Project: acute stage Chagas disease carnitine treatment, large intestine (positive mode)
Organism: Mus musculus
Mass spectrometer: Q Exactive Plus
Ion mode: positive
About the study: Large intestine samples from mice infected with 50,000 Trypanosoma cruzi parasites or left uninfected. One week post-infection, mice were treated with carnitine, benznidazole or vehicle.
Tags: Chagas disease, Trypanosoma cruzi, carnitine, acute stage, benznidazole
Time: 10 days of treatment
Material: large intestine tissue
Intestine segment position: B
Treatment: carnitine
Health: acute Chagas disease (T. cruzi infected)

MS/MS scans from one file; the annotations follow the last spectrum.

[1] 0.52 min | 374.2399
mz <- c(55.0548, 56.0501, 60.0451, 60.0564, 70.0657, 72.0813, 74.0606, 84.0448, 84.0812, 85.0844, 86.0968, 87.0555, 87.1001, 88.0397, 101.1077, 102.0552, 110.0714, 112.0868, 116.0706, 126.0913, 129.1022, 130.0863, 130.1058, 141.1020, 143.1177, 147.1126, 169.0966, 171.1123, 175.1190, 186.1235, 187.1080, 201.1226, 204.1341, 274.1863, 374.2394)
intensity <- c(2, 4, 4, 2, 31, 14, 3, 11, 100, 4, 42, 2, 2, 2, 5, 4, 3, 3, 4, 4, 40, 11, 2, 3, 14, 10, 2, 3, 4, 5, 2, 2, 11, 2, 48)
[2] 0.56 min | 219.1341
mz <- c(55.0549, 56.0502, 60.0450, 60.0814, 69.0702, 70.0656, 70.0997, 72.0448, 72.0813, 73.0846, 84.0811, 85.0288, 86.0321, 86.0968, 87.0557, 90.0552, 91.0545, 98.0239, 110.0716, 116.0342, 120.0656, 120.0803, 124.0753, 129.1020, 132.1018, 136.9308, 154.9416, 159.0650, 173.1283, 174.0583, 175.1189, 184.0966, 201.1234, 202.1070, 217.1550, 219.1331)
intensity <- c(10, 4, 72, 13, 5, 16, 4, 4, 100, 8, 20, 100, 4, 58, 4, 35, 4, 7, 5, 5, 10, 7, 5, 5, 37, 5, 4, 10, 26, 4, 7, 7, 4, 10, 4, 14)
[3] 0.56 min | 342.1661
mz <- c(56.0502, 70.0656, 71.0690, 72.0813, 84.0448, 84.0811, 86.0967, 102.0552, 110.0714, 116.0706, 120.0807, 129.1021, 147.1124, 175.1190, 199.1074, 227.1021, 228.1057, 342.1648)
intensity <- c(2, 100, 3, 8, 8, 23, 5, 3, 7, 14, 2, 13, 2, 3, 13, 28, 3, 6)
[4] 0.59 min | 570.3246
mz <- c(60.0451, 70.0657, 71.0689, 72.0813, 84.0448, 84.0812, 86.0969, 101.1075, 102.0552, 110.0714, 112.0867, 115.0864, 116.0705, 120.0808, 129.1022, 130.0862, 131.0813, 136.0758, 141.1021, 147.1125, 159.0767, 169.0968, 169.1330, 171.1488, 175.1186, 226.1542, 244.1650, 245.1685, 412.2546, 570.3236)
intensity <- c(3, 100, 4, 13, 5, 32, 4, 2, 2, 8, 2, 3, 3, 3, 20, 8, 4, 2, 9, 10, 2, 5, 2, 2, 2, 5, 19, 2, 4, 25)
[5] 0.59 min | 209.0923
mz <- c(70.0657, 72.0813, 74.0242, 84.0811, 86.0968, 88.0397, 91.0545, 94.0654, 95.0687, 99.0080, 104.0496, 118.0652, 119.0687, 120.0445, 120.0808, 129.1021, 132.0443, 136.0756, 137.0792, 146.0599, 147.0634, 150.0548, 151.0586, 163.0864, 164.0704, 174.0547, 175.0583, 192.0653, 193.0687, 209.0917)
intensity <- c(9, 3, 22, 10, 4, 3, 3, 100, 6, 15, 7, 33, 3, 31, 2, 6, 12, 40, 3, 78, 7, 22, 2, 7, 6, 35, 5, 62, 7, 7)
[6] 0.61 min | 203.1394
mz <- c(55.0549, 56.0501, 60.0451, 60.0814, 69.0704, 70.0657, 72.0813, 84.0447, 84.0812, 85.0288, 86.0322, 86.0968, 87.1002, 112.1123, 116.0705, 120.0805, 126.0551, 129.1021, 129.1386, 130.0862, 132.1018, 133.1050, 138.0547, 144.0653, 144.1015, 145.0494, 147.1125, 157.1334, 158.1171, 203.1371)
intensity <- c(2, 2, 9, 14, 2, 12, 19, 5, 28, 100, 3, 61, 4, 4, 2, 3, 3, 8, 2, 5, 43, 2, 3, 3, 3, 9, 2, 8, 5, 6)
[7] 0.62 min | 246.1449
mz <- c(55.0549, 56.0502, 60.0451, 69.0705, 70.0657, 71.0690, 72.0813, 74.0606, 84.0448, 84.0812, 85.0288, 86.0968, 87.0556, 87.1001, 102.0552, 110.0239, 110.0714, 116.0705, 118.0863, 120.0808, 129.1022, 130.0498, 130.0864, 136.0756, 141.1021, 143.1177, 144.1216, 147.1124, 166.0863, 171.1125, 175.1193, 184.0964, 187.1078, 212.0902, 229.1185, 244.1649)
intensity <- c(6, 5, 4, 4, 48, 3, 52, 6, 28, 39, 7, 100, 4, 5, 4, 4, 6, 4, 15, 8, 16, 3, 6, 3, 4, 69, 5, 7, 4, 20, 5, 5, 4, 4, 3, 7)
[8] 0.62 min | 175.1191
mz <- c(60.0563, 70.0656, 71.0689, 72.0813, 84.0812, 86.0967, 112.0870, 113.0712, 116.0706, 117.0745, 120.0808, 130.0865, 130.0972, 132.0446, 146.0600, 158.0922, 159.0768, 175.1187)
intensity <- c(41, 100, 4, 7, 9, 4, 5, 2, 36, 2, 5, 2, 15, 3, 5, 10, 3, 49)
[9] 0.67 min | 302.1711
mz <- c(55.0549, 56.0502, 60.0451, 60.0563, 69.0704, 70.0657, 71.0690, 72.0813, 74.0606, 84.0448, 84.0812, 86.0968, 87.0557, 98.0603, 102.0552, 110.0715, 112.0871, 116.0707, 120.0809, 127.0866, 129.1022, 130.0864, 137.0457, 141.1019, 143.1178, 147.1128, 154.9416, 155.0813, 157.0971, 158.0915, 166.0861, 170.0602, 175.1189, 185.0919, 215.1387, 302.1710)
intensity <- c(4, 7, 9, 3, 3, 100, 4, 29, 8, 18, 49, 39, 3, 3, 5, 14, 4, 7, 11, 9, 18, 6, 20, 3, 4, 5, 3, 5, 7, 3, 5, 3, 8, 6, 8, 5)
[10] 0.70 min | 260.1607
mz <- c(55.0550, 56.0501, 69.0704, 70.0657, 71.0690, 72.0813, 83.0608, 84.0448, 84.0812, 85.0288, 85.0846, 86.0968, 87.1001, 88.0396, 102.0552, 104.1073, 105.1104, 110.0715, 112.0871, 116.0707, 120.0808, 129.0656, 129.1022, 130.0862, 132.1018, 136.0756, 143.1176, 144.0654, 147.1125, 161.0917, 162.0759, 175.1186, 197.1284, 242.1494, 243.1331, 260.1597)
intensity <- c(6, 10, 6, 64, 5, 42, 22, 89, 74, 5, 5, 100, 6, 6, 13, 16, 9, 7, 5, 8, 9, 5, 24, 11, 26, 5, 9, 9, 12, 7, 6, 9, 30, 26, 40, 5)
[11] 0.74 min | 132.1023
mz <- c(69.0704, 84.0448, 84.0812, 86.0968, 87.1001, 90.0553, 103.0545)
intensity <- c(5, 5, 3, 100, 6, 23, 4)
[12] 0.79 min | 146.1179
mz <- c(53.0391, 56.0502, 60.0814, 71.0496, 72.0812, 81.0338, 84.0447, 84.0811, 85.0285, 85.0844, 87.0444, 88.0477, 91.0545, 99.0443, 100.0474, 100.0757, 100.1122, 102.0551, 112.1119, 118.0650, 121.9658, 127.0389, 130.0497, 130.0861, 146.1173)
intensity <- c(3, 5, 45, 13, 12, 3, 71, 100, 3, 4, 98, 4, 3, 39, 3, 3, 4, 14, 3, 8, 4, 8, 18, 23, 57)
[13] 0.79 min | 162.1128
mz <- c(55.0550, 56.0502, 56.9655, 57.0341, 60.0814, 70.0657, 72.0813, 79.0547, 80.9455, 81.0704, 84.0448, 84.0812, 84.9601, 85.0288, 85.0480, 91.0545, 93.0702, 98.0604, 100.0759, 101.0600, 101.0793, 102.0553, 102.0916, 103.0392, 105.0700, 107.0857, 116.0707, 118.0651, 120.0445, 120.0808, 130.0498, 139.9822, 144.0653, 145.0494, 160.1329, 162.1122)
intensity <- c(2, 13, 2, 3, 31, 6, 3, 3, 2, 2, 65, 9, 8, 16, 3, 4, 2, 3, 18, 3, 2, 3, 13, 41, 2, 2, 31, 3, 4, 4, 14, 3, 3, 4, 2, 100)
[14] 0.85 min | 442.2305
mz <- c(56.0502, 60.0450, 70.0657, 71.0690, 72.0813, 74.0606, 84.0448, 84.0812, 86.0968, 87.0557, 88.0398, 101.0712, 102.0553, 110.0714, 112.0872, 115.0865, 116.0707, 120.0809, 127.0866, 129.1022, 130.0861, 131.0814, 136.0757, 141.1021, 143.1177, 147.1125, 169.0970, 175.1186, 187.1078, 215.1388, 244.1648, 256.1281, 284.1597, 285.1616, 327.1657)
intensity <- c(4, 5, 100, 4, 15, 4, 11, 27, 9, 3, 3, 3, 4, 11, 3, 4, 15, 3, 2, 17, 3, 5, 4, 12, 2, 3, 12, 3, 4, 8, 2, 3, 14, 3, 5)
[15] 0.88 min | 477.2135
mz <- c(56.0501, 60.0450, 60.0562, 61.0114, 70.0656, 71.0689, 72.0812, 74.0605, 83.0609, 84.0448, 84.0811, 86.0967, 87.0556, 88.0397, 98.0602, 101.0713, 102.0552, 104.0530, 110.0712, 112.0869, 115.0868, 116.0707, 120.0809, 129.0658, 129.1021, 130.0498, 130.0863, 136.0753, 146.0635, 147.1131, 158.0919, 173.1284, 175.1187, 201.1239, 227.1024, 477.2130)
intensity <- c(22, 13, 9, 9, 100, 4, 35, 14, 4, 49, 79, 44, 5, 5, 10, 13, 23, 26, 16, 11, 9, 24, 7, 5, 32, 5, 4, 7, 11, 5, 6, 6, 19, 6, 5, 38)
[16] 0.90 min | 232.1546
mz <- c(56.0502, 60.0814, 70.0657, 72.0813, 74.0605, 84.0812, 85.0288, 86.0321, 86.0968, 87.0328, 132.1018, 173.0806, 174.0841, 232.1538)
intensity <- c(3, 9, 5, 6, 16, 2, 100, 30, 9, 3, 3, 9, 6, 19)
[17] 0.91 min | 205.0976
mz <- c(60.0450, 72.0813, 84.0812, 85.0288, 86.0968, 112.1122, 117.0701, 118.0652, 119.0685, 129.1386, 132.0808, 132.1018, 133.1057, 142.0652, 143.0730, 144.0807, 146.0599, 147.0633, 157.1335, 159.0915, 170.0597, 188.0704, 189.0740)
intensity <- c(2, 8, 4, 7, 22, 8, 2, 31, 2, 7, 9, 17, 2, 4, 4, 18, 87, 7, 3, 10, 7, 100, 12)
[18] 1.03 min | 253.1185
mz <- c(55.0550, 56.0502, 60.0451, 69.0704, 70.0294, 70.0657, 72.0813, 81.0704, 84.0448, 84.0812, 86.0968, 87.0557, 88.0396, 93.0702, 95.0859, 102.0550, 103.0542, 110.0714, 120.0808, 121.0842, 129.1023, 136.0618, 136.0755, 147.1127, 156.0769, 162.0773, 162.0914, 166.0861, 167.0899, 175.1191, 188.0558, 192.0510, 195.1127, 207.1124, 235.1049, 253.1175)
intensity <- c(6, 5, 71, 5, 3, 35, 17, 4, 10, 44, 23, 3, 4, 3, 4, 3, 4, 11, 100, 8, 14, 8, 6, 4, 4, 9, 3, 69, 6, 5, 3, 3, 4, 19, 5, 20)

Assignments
1 (374.2399): Ion C16H32N5O5+, likely [M+H]+ of C16H31N5O5; structure open.
Chance of each structure for C16H31N5O5 [M+H]+: CC(C)CC(NC(=O)CN)C(=O)NCC(=O)NC(CCCCN)C(=O)O (in silico) 19% | other 81%
Peaks: 56.0501: C3H6N+ | 60.0451: C2H6NO+ | 70.0657: C4H8N+ | 72.0813: C4H10N+ | 84.0448: C4H6NO+ | 84.0812: C5H10N+ | 86.0968: C5H12N+ | 101.1077: C5H13N2+ | 116.0706: C5H10NO2+ | 126.0913: C7H12NO+ | 129.1022: C6H13N2O+ | 130.0863: C6H12NO2+ | 143.1177: C7H15N2O+ | 147.1126: C6H15N2O2+ | 186.1235: C8H16N3O2+ | 204.1341: C8H18N3O3+ | 374.2394: precursor
2 (219.1341): Ion C9H19N2O4+, likely [M+H]+ of C9H18N2O4; structure open. Likely class: Carboxylic acids and derivatives. Confidence 0.96.
Peaks: 55.0549: C4H7+ | 60.0450: C2H6NO+ | 60.0814: C3H10N+ | 69.0702: C5H9+ | 70.0656: C4H8N+ | 72.0813: C4H10N+ | 84.0811: C5H10N+ | 85.0288: C4H5O2+ | 86.0968: C5H12N+ | 87.0557: C3H7N2O+ | 90.0552: C3H8NO2+ | 98.0239: C4H4NO2+ | 116.0342: C4H6NO3+ | 120.0656: C4H10NO3+ | 120.0803: C8H10N+ | 124.0753: C7H10NO+ | 129.1020: C6H13N2O+ | 132.1018: C6H14NO2+ | 159.0650: C7H11O4+ | 173.1283: C8H17N2O2+ | 184.0966: C9H14NO3+ | 201.1234: C9H17N2O3+ | 202.1070: C9H16NO4+ | 219.1331: precursor
3 (342.1661): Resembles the [M+H]+ spectrum of Miridesap (O=C(O)C1CCCN1C(=O)CCCCC(=O)N1CCCC1C(=O)O, m/z 341.1707); the precursor differs by +N -CH. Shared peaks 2, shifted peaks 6. Likely C15H23N3O6, observed as [M+H]+. Treat the relationship as a lead only.
Peaks: 56.0502: C3H6N+ | 70.0656: C4H8N+ | 84.0448: C4H6NO+ | 102.0552: C4H8NO2+ | 116.0706: C5H10NO2+ | 199.1074: C9H15N2O3+ | 227.1021: C10H15N2O4+ | 342.1648: precursor
4 (570.3246): Ion C25H44N7O8+, likely [M+H]+ of C25H43N7O8; structure open. Likely class: Polypeptides. Confidence 0.96.
Chance of each structure for C25H43N7O8 [M+H]+: CC(NC(=O)C(N)CO)C(=O)N1CCCC1C(=O)NC(C)C(=O)N1CCCC1C(=O)NC(CCCCN)C(=O)O (in silico) 17% | other 83%
Peaks: 70.0657: C4H8N+ | 72.0813: C4H10N+ | 84.0448: C4H6NO+ | 84.0812: C5H10N+ | 86.0969: C5H12N+ | 110.0714: C5H8N3+ | 129.1022: C6H13N2O+ | 130.0862: C6H12NO2+ | 141.1021: C7H13N2O+ | 147.1125: C6H15N2O2+ | 169.0968: C8H13N2O2+ | 412.2546: C19H34N5O5+ | 570.3236: precursor
5 (209.0923): Level 2: Kynurenine | C10H12N2O3 | [M+H]+ | Nc1ccccc1C(=O)CC(N)C(=O)O.
Peaks: 74.0242: C2H4NO2+ | 88.0397: C3H6NO2+ | 94.0654: C6H8N+ (piece *c1ccccc1N) | 99.0080: C4H3O3+ | 104.0496: C7H6N+ | 118.0652: C8H8N+ | 120.0445: C7H6NO+ (piece *C(=O)c1ccccc1N) | 132.0443: C8H6NO+ | 136.0756: C8H10NO+ (piece *CC(=O)c1ccccc1N) | 146.0599: C9H8NO+ | 150.0548: C8H8NO2+ | 163.0864: C9H11N2O+ | 164.0704: C9H10NO2+ | 174.0547: C10H8NO2+ | 192.0653: C10H10NO3+ | 209.0917: precursor
6 (203.1394): Ion C9H19N2O3+, likely [M+H]+ of C9H18N2O3; structure open. Likely class: Carboxylic acids and derivatives. Confidence 0.76.
Peaks: 60.0451: C2H6NO+ | 60.0814: C3H10N+ | 70.0657: C4H8N+ | 72.0813: C4H10N+ | 84.0447: C4H6NO+ | 84.0812: C5H10N+ | 85.0288: C4H5O2+ | 86.0968: C5H12N+ | 112.1123: C7H14N+ | 129.1021: C6H13N2O+ | 130.0862: C6H12NO2+ | 132.1018: C6H14NO2+ | 157.1334: C8H17N2O+ | 158.1171: C8H16NO2+ | 203.1371: precursor
7 (246.1449): Ion C10H20N3O4+, likely [M+H]+ of C10H19N3O4; structure open. Likely class: Carboxylic acids and derivatives.
Chance of each structure for C10H19N3O4 [M+H]+: Gly-Leu-Gly, CC(C)CC(NC(=O)CN)C(=O)NCC(=O)O 10% | Gly-Ile-Gly, CCC(C)C(NC(=O)CN)C(=O)NCC(=O)O 6% | other 84%
Peaks: 55.0549: C4H7+ | 56.0502: C3H6N+ | 60.0451: C2H6NO+ | 70.0657: C4H8N+ | 72.0813: C4H10N+ | 74.0606: C3H8NO+ | 84.0448: C4H6NO+ | 84.0812: C5H10N+ | 85.0288: C4H5O2+ | 86.0968: C5H12N+ | 87.0556: C3H7N2O+ | 102.0552: C4H8NO2+ | 110.0714: C5H8N3+ | 116.0705: C5H10NO2+ | 118.0863: C5H12NO2+ | 120.0808: C8H10N+ | 129.1022: C6H13N2O+ | 130.0864: C6H12NO2+ | 141.1021: C7H13N2O+ | 143.1177: C7H15N2O+ | 147.1124: C6H15N2O2+ | 166.0863: C9H12NO2+ | 171.1125: C8H15N2O2+ | 184.0964: C9H14NO3+ | 187.1078: C8H15N2O3+
8 (175.1191): [M+H]+ of Arginine (C6H14N4O2); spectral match. N=C(N)NCCCC(N)C(=O)O.
Peaks: 70.0656: C4H8N+ | 72.0813: C4H10N+ | 112.0870: C5H10N3+ | 116.0706: C5H10NO2+ (piece *CCCC(N)C(=O)O) | 130.0972: C5H12N3O+ | 158.0922: C6H12N3O2+ | 175.1187: precursor
9 (302.1711): Ion C13H24N3O5+, likely [M+H]+ of C13H23N3O5; structure open. Likely class: Carboxylic acids and derivatives. Confidence 1.00.
Chance of each structure for C13H23N3O5 [M+H]+: Ser-Pro-Val, CC(C)C(NC(=O)C1CCCN1C(=O)C(N)CO)C(=O)O 15% | Ser-Val-Pro, CC(C)C(NC(=O)C(N)CO)C(=O)N1CCCC1C(=O)O 10% | Pro-Ser-Val, CC(C)C(NC(=O)C(CO)NC(=O)C1CCCN1)C(=O)O 7% | other 68%
Peaks: 56.0502: C3H6N+ | 60.0451: C2H6NO+ | 70.0657: C4H8N+ | 72.0813: C4H10N+ | 74.0606: C3H8NO+ | 84.0448: C4H6NO+ | 84.0812: C5H10N+ | 86.0968: C5H12N+ | 102.0552: C4H8NO2+ | 110.0715: C5H8N3+ | 116.0707: C5H10NO2+ | 120.0809: C8H10N+ | 127.0866: C6H11N2O+ | 129.1022: C6H13N2O+ | 130.0864: C6H12NO2+ | 137.0457: C4H9O5+ | 147.1128: C6H15N2O2+ | 155.0813: C7H11N2O2+ | 157.0971: C7H13N2O2+ | 166.0861: C9H12NO2+ | 185.0919: C8H13N2O3+ | 215.1387: C10H19N2O3+ | 302.1710: precursor
10 (260.1607): Ion C11H22N3O4+, likely [M+H]+ of C11H21N3O4; structure open.
Peaks: 55.0550: C4H7+ | 56.0501: C3H6N+ | 69.0704: C5H9+ | 70.0657: C4H8N+ | 72.0813: C4H10N+ | 83.0608: C4H7N2+ | 84.0448: C4H6NO+ | 84.0812: C5H10N+ | 85.0288: C4H5O2+ | 86.0968: C5H12N+ | 88.0396: C3H6NO2+ | 102.0552: C4H8NO2+ | 104.1073: C5H14NO+ | 110.0715: C5H8N3+ | 112.0871: C5H10N3+ | 116.0707: C5H10NO2+ | 120.0808: C8H10N+ | 129.0656: C5H9N2O2+ | 129.1022: C6H13N2O+ | 130.0862: C6H12NO2+ | 132.1018: C6H14NO2+ | 136.0756: C8H10NO+ | 143.1176: C7H15N2O+ | 144.0654: C6H10NO3+ | 147.1125: C6H15N2O2+ | 161.0917: C6H13N2O3+ | 162.0759: C6H12NO4+ | 197.1284: C10H17N2O2+ | 242.1494: C11H20N3O3+ | 260.1597: precursor
11 (132.1023): Ion formula C6H14NO2+; adduct and structure open. Likely class: Carboxylic acids and derivatives. May be an in-source fragment.
Peaks: 69.0704: C5H9+ | 84.0448: C4H6NO+ | 86.0968: C5H12N+ | 90.0553: C3H8NO2+
12 (146.1179): Ion formula C7H16NO2+; adduct and structure open.
Peaks: 56.0502: C3H6N+ | 60.0814: C3H10N+ | 71.0496: C4H7O+ | 72.0812: C4H10N+ | 84.0447: C4H6NO+ | 84.0811: C5H10N+ | 87.0444: C4H7O2+ | 102.0551: C4H8NO2+ | 130.0861: C6H12NO2+ | 146.1173: precursor
13 (162.1128): Ion formula C7H16NO3+; adduct and structure open. Likely class: Organonitrogen compounds.
Peaks: 56.0502: C3H6N+ | 57.0341: C3H5O+ | 60.0814: C3H10N+ | 70.0657: C4H8N+ | 72.0813: C4H10N+ | 79.0547: C6H7+ | 84.0448: C4H6NO+ | 84.0812: C5H10N+ | 85.0288: C4H5O2+ | 91.0545: C7H7+ | 98.0604: C5H8NO+ | 100.0759: C5H10NO+ | 101.0600: C5H9O2+ | 102.0916: C5H12NO+ | 103.0392: C4H7O3+ | 116.0707: C5H10NO2+ | 162.1122: precursor
14 (442.2305): Ion C19H32N5O7+, likely [M+H]+ of C19H31N5O7; structure open. Likely class: Polypeptides.
Peaks: 60.0450: C2H6NO+ | 70.0657: C4H8N+ | 72.0813: C4H10N+ | 84.0448: C4H6NO+ | 84.0812: C5H10N+ | 86.0968: C5H12N+ | 110.0714: C5H8N3+ | 116.0707: C5H10NO2+ | 129.1022: C6H13N2O+ | 131.0814: C5H11N2O2+ | 136.0757: C8H10NO+ | 141.1021: C7H13N2O+ | 169.0970: C8H13N2O2+ | 215.1388: C10H19N2O3+ | 284.1597: C13H22N3O4+ | 327.1657: C14H23N4O5+
15 (477.2135): Ion formula C18H33N6O7S+; adduct and structure open. Likely class: Polypeptides. Confidence 0.98.
Peaks: 56.0501: C3H6N+ | 60.0450: C2H6NO+ | 61.0114: C2H5S+ | 70.0656: C4H8N+ | 72.0812: C4H10N+ | 74.0605: C3H8NO+ | 83.0609: C4H7N2+ | 84.0448: C4H6NO+ | 84.0811: C5H10N+ | 86.0967: C5H12N+ | 87.0556: C3H7N2O+ | 88.0397: C3H6NO2+ | 98.0602: C5H8NO+ | 101.0713: C4H9N2O+ | 102.0552: C4H8NO2+ | 104.0530: C4H10NS+ | 110.0712: C5H8N3+ | 112.0869: C5H10N3+ | 115.0868: C5H11N2O+ | 116.0707: C5H10NO2+ | 120.0809: C8H10N+ | 129.0658: C5H9N2O2+ | 129.1021: C6H13N2O+ | 130.0498: C5H8NO3+ | 130.0863: C6H12NO2+ | 136.0753: C8H10NO+ | 146.0635: C6H12NOS+ | 147.1131: C6H15N2O2+ | 158.0919: C6H12N3O2+ | 173.1284: C8H17N2O2+ | 175.1187: C6H15N4O2+ | 201.1239: C9H17N2O3+ | 227.1024: C10H15N2O4+ | 477.2130: precursor
16 (232.1546): Lipid: CAR 4:0 (C11H21NO4, [M+H]+).
Peaks: 60.0814: C3H10N+ | 70.0657: C4H8N+ | 72.0813: C4H10N+ | 74.0605: C3H8NO+ | 85.0288: C4H5O2+ | 86.0968: C5H12N+ | 173.0806: C8H13O4+ | 232.1538: precursor
17 (205.0976): Level 3: C11H12N2O2 | [M+H]+ | Tryptophan or isomer | NC(Cc1c[nH]c2ccccc12)C(=O)O Ambiguous: O=C(O)CNCc1c[nH]c2ccccc12 fits too.
Peaks: 117.0701: C9H9+ | 118.0652: C8H8N+ | 132.0808: C9H10N+ | 142.0652: C10H8N+ | 144.0807: C10H10N+ | 146.0599: C9H8NO+ | 159.0915: C10H11N2+ | 170.0597: C11H8NO+ | 188.0704: C11H10NO2+
18 (253.1185): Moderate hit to Ser-phe, NC(CO)C(=O)NC(Cc1ccccc1)C(=O)O; C12H16N2O4 as [M+H]+. The formula is firmer than the structure.
Peaks: 56.0502: C3H6N+ | 60.0451: C2H6NO+ | 69.0704: C5H9+ | 70.0657: C4H8N+ | 72.0813: C4H10N+ | 81.0704: C6H9+ | 84.0448: C4H6NO+ | 84.0812: C5H10N+ | 86.0968: C5H12N+ | 87.0557: C3H7N2O+ | 88.0396: C3H6NO2+ | 95.0859: C7H11+ | 120.0808: C8H10N+ | 129.1023: C6H13N2O+ | 136.0755: C8H10NO+ | 162.0914: C10H12NO+ | 166.0861: C9H12NO2+ | 195.1127: C10H15N2O2+ | 207.1124: C11H15N2O2+ | 253.1175: precursor
